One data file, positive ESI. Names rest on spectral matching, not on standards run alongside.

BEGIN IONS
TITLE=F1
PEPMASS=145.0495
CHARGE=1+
53.0394 6 C4H5+ loss of C2H4O4
54.9788 5
55.0184 8 C3H3O+ loss of C3H6O3
55.9349 6
71.0498 32 C4H7O+ loss of C2H2O3
81.0339 11 C5H5O+ loss of CH2O2 + H2O
82.9925 5
85.0284 7 C4H5O2+ loss of C2H4O2
99.0445 100 C5H7O2+ loss of CH2O2
100.1123 13
107.9768 5
121.9655 7
122.0191 20
127.0387 18 C6H7O3+ loss of H2O
141.9021 5
145.0494 10 C6H9O4+ (precursor)
END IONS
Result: Composition C6H9O4+; not identified further. May be an in-source fragment. RT = 4 s

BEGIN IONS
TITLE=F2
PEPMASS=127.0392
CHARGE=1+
53.0393 11 C4H5+ loss of C2H2O3
55.0184 12 C3H3O+ loss of C3H4O2
69.0344 7 C4H5O+ loss of C2H2O2
71.0499 14 C4H7O+ loss of C2O2
80.9455 7
81.0343 41 C5H5O+ loss of CH2O2
81.0455 6
81.0708 8
86.0969 9
98.0445 5
99.0448 8 C5H7O2+ loss of CO
109.0287 91 C6H5O2+ loss of H2O
109.0653 6
116.9667 37
127.0393 100 C6H7O3+ (precursor)
END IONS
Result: Composition C6H7O3+; not identified further. RT = 92 s

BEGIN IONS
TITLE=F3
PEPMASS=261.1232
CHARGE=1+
70.0657 94 C4H8N+ pyrrolinium (proline/pyrrolidine immonium)
98.0604 25 C5H8NO+
107.0495 35 C7H7O+ hydroxybenzyl
113.0712 5 C5H9N2O+
119.0494 4 C8H7O+
136.0757 100 C8H10NO+ tyrosine immonium
147.0441 6 C9H7O2+
154.0737 9
155.0815 18 C7H11N2O2+ (*C1N=C(O)C2CCCN2C1=O)
188.1071 3 C12H14NO+ loss of C2H3NO2
233.1284 7 C13H17N2O2+ loss of CO
261.1233 43 C14H17N2O3+ (precursor)
END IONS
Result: C14H16N2O3, seen as [M+H]+. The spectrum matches cyclo(tyrosyl-prolyl), O=C1C(Cc2ccc(O)cc2)N=C(O)C2CCCN12 (MSI level 2). RT = 15 s

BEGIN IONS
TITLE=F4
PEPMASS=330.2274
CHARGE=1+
76.0762 10 C3H10NO+
81.0704 11 C6H9+
84.0813 8 C5H10N+
115.0392 7 C5H7O3+
116.1073 100 C6H14NO+
123.1169 27 C9H15+
133.0492 2
142.1224 6 C8H16NO+
330.2268 16 C17H32NO5+ (precursor)
END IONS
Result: Ion C17H32NO5+, likely [M+H]+ of C17H31NO5; structure open. RT = 81 s.
Possible structures for C17H31NO5 [M+H]+ (probability): 9% COCCN1C(C)(C)CC(OC(=O)CCCC(=O)O)CC1(C)C (in silico); 6% COCCN1C(C)(C)CC(OC(=O)CCC(=O)OC)CC1(C)C (in silico); 85% none of these

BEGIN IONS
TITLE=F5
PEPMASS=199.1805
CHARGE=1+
72.0451 6 C3H6NO+
74.0970 100 C4H12N+
83.0858 5 C6H11+
100.0760 28 C5H10NO+ loss of C6H13N
117.1026 3
134.8804 2
145.8419 3
172.1377 2
181.0754 12
194.9427 7
199.1805 21 C11H23N2O+ (precursor)
END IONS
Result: Ion C11H23N2O+, likely [M+H]+ of C11H22N2O; structure open. Likely class: Organic carbonic acids and derivatives. RT = 68 s.
Possible structures for C11H22N2O [M+H]+ (probability): 27% 3-cyclohexyl-1,1-diethylurea, CCN(CC)C(=O)NC1CCCCC1; 73% none of these

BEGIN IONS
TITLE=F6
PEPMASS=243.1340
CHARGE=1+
84.0449 72 C4H6NO+
86.0970 100 C5H12N+
102.0913 5 C5H12NO+
132.1023 47 C6H14NO2+
195.0909 7
197.1285 30 C10H17N2O2+ loss of CH2O2
223.7934 8
223.8148 8
243.1325 7 C11H19N2O4+ (precursor)
END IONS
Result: Composition C11H19N2O4+; not identified further. Likely class: Carboxylic acids and derivatives. RT = 95 s

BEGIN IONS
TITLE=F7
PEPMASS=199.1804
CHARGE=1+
55.0549 5 C4H7+
58.0452 3
72.0449 7 C3H6NO+
72.0814 18 C4H10N+
74.0970 100 C4H12N+
83.0859 10 C6H11+
100.0761 29 C5H10NO+ loss of C6H13N
117.1024 3
126.1277 9 C8H16N+ loss of C3H7NO
154.1226 4 C9H16NO+ loss of C2H7N
171.1490 7 C9H19N2O+ loss of C2H4
181.0760 3
193.9470 2
194.9436 8
199.1807 24 C11H23N2O+ (precursor)
END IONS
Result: Ion C11H23N2O+, likely [M+H]+ of C11H22N2O; structure open. Likely class: Organic carbonic acids and derivatives. RT = 105 s.
Possible structures for C11H22N2O [M+H]+ (probability): 41% 3-cyclohexyl-1,1-diethylurea, CCN(CC)C(=O)NC1CCCCC1; 59% none of these

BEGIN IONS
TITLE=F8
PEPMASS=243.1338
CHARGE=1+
59.9890 4
69.0702 8 C5H9+
84.0449 58 C4H6NO+
86.0969 100 C5H12N+
129.0659 21 C5H9N2O2+
132.1018 15 C6H14NO2+
141.0799 4
177.1645 5
197.1290 50 C10H17N2O2+ loss of CH2O2
225.1234 8 C11H17N2O3+ loss of H2O
END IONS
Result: Ion C11H19N2O4+, likely [M+H]+ of C11H18N2O4; structure open. RT = 67 s.
Possible structures for C11H18N2O4 [M+H]+ (probability): 7% 3-(5-butan-2-yl-3,6-dioxopiperazin-2-yl)propanoic acid, CCC(C)C1NC(=O)C(CCC(=O)O)NC1=O; 6% PyroglutamylIsoleucine, CCC(C)C(NC(=O)C1CCC(=O)N1)C(=O)O; 5% Pyroglutamylleucine, CC(C)CC(NC(=O)C1CCC(=O)N1)C(=O)O; 82% none of these

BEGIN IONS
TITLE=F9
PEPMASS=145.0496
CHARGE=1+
53.0392 9 C4H5+ loss of C2H4O4
55.9351 6
59.9410 12
71.0497 35 C4H7O+ loss of C2H2O3
81.0338 10 C5H5O+ loss of CH2O2 + H2O
92.1208 5
99.0445 100 C5H7O2+ loss of CH2O2
100.1122 19
102.0748 5
105.0213 5
122.0194 25
127.0387 18 C6H7O3+ loss of H2O
145.0491 15 C6H9O4+ (precursor)
END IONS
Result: Composition C6H9O4+; not identified further. May be an in-source fragment. RT = 87 s

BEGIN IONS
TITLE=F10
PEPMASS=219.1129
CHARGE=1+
72.0449 4
91.0546 3
120.0810 100 C8H10N+ loss of C4H5NO2
128.0583 4
146.0963 11 C10H12N+ loss of C2H3NO2
174.0915 6 C11H12NO+ loss of CH3NO
191.1180 8 C11H15N2O+ loss of CO
219.1131 10 C12H15N2O2+ (precursor)
END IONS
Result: Composition C12H15N2O2+; not identified further. RT = 97 s.
Possible structures for C12H14N2O2 [M+H]+ (probability): 46% Cyclo(L-Phe-Ala), CC1NC(=O)C(Cc2ccccc2)NC1=O; 54% none of these

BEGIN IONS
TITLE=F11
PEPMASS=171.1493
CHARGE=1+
55.0548 8 C4H7+
67.0540 2
72.0450 87 C3H6NO+ loss of C6H13N
83.0861 26 C6H11+ loss of C3H8N2O
89.0714 100 C3H9N2O+ loss of C6H10
93.0532 2
100.1123 10 C6H14N+ loss of C3H5NO
142.1475 4
148.9773 2
171.1492 83 C9H19N2O+ (precursor)
END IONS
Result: Ion C9H19N2O+, likely [M+H]+ of C9H18N2O; structure open. RT = 93 s.
Possible structures for C9H18N2O [M+H]+ (probability): 28% 3-Cyclohexyl-1,1-dimethylurea, CN(C)C(=O)NC1CCCCC1; 72% none of these

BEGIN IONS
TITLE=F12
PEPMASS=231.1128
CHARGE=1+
72.0814 7 C4H10N+
102.0782 4
107.0492 16 C7H7O+
125.0711 52 C6H9N2O+
130.0772 5
133.1714 5
139.8858 5
186.0914 11 C12H12NO+ loss of CH3NO
203.1177 100 C12H15N2O+ loss of CO
223.0259 10
223.0487 8
231.1126 44 C13H15N2O2+ (precursor)
END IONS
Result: Composition C13H15N2O2+; not identified further. RT = 31 s

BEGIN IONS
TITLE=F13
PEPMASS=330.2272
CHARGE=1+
76.0762 11 C3H10NO+
81.0704 10 C6H9+
84.0813 7 C5H10N+
115.0392 6 C5H7O3+
116.1072 100 C6H14NO+
123.1170 28 C9H15+
142.1227 5 C8H16NO+
152.9517 2
330.2272 17 C17H32NO5+ (precursor)
END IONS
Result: Ion C17H32NO5+, likely [M+H]+ of C17H31NO5; structure open. RT = 17 s.
Possible structures for C17H31NO5 [M+H]+ (probability): 9% COCCN1C(C)(C)CC(OC(=O)CCCC(=O)O)CC1(C)C (in silico); 6% COCCN1C(C)(C)CC(OC(=O)CCC(=O)OC)CC1(C)C (in silico); 85% none of these

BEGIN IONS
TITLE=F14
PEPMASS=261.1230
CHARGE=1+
70.0657 100 C4H8N+ pyrrolinium (proline/pyrrolidine immonium)
98.0604 16 C5H8NO+
107.0494 41 C7H7O+ hydroxybenzyl
113.0711 6 C5H9N2O+
119.0492 3 C8H7O+
136.0757 90 C8H10NO+ tyrosine immonium
147.0440 6 C9H7O2+
154.0737 11 C7H10N2O2+•
155.0814 19 C7H11N2O2+ (*C1N=C(O)C2CCCN2C1=O)
188.1069 4 C12H14NO+ loss of C2H3NO2
233.1283 7 C13H17N2O2+ loss of CO
261.1232 44 C14H17N2O3+ (precursor)
END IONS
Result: [M+H]+ of cyclo(tyrosyl-prolyl) (C14H16N2O3); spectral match. O=C1C(Cc2ccc(O)cc2)N=C(O)C2CCCN12 A positional isomer or stereoisomer could give the same spectrum. RT = 57 s

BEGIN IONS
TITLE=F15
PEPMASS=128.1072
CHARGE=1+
55.0549 10 C4H7+ loss of C3H7NO
57.0705 5 C4H9+ loss of C3H5NO
58.0293 20 C2H4NO+ loss of C5H10
60.0449 12 C2H6NO+ loss of C5H8
69.0704 11 C5H9+ loss of C2H5NO
70.0656 6 C4H8N+ loss of C3H6O
72.0815 23 C4H10N+ loss of C3H4O
82.0654 15 C5H8N+ loss of C2H6O
83.0857 13 C6H11+ loss of CH3NO
84.0810 5 C5H10N+ loss of C2H4O
86.0969 24 C5H12N+ loss of C2H2O
100.0758 6 C5H10NO+ loss of C2H4
110.0319 6
111.0917 18
122.9422 4
128.1072 100 C7H14NO+ (precursor)
END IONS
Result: Composition C7H14NO+; not identified further. RT = 95 s

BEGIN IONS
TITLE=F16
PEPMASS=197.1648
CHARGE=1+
55.0551 5 C4H7+
57.0704 3
70.0658 7 C4H8N+
72.0814 9 C4H10N+
83.0496 19 C5H7O+
98.0969 100 C6H12N+ loss of C5H9NO
102.0093 2
130.9822 5
131.9817 4
159.9451 2
169.1331 6 C9H17N2O+ loss of C2H4
172.0157 4
172.9924 3
173.9934 2
180.1380 13 C11H18NO+ loss of NH3
197.1651 47 C11H21N2O+ (precursor)
END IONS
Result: Ion C11H21N2O+, likely [M+H]+ of C11H20N2O; structure open. RT = 32 s.
Possible structures for C11H20N2O [M+H]+ (probability): 10% N-(azepan-4-yl)-1-methylcyclopropane-1-carboxamide, CC1(C(=O)NC2CCCNCC2)CC1; 90% none of these

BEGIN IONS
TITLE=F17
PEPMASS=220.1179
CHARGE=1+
69.0703 6 C5H9+
72.0448 12 C3H6NO+
85.0649 11 C5H9O+
90.0554 100 C3H8NO2+
95.0492 4 C6H7O+
98.0237 9 C4H4NO2+
103.0754 12 C5H11O2+ (*C(O)C(C)(C)CO)
116.0342 15 C4H6NO3+ (*C(=O)NCCC(=O)O)
124.0755 13 C7H10NO+ loss of C2H8O4
142.0857 7 C7H12NO2+ loss of C2H6O3
175.1799 3
184.0973 17 C9H14NO3+ loss of 2 H2O
202.1069 25 C9H16NO4+ loss of H2O
220.1174 18 C9H18NO5+ (precursor)
END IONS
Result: pantothenic acid, C9H17NO5, [M+H]+, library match (level 2). SMILES CC(C)(CO)C(O)C(=O)NCCC(=O)O. RT = 29 s

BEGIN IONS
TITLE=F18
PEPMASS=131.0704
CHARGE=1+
64.9712 4
69.0705 100 C5H9+ loss of CH2O3
71.0497 47 C4H7O+ loss of C2H4O2
84.0444 4
85.0290 8 C4H5O2+ loss of C2H6O
85.0480 17
85.0762 5
89.0600 10 C4H9O2+ loss of C2H2O
95.0497 5 C6H7O+ loss of 2 H2O
103.0395 4 C4H7O3+ loss of C2H4
113.0599 16 C6H9O2+ loss of H2O
114.0551 3
125.9616 4
131.0701 6 C6H11O3+ (precursor)
END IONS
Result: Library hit: Mevalolactone; C6H10O3; [M+H]+; CC1(O)CCOC(=O)C1. RT = 23 s

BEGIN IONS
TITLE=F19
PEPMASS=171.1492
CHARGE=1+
53.0392 3
55.0550 12 C4H7+
56.9653 7
69.0704 7 C5H9+
70.0658 5 C4H8N+
72.0450 88 C3H6NO+ loss of C6H13N
72.0813 23 C4H10N+ loss of C5H9NO
81.0338 7 C5H5O+ loss of C4H14N2
83.0859 27 C6H11+ loss of C3H8N2O
86.0969 15 C5H12N+ loss of C4H7NO
89.0714 100 C3H9N2O+ loss of C6H10
97.0652 5 C6H9O+ loss of C3H10N2
98.0968 11 C6H12N+ loss of C3H7NO
100.0762 4
100.1129 5 C6H14N+ loss of C3H5NO
107.0499 14
114.0915 10 C6H12NO+ loss of C3H7N
115.0505 3
125.0231 3
126.0912 13 C7H12NO+ loss of C2H7N
130.9819 4
142.1465 3
143.1181 4 C7H15N2O+ loss of C2H4
146.0548 6
153.0184 4
154.0503 3
160.0611 3
171.1492 90 C9H19N2O+ (precursor)
END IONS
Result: Ion C9H19N2O+, likely [M+H]+ of C9H18N2O; structure open. RT = 34 s.
Possible structures for C9H18N2O [M+H]+ (probability): 37% 3-Cyclohexyl-1,1-dimethylurea, CN(C)C(=O)NC1CCCCC1; 63% none of these

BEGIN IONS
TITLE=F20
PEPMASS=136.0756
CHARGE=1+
91.0547 100 C7H7+ loss of CH3NO
107.0495 3
109.0649 2
118.0655 4 C8H8N+ loss of H2O
119.0493 39 C8H7O+ loss of NH3
136.0757 34 C8H10NO+ (precursor)
END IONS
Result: Composition C8H10NO+; not identified further. RT = 38 s

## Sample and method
Organisms in the study include: Botrytis cinerea, Bacillus subtilis
Instrument: Q Exactive HF
Method: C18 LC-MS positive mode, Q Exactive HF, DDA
Data set: Botrytis-Bacillus - Interaction
Repository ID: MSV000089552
